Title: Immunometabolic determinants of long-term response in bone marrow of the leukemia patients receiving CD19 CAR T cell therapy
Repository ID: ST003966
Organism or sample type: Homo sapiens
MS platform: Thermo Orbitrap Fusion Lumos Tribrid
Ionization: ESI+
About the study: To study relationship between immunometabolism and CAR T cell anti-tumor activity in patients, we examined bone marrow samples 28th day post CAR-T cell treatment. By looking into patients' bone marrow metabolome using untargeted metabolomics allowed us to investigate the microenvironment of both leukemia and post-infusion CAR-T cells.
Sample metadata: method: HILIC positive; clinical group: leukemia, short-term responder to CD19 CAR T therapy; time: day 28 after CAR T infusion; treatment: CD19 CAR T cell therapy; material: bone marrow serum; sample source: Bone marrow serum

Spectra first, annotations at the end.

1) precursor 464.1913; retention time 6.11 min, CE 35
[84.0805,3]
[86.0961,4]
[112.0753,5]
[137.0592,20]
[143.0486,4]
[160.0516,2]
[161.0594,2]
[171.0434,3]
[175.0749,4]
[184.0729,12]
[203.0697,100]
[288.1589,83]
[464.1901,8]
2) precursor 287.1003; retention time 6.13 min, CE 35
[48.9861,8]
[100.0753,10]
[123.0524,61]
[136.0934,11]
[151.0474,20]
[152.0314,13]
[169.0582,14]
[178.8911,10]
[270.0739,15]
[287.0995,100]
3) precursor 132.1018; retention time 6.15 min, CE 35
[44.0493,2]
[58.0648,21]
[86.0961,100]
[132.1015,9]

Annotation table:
1 (464.1913): Ion formula C23H30NO9+; adduct and structure open. Class: Organooxygen compounds.
Fragment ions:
  m/z 86.0961 C5H12N+
  m/z 112.0753 C6H10NO+
  m/z 137.0592 C8H9O2+
  m/z 175.0749 C11H11O2+
  m/z 184.0729 C9H12O4+•
  m/z 203.0697 C12H11O3+
  m/z 288.1589 C17H22NO3+
  m/z 464.1901 precursor
2 (287.1003): Level 3: C13H16N2O4 | [M+Na]+ | Phenylacetylglutamine or isomer | N=C(O)CCC(N=C(O)Cc1ccccc1)C(=O)O.
Fragment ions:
  m/z 123.0524 C4H8N2NaO+
  m/z 151.0474 C5H8N2NaO2+
  m/z 152.0314 C5H7NNaO3+
  m/z 169.0582 C5H10N2NaO3+
  m/z 287.0995 precursor
3 (132.1018): Ion C6H14NO2+, likely [M+H]+ of C6H13NO2; structure open. Class: Carboxylic acids and derivatives.
Fragment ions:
  m/z 58.0648 C3H8N+ (C3H6O2 lost)
  m/z 86.0961 C5H12N+ (CH2O2 lost)
  m/z 132.1015 precursor
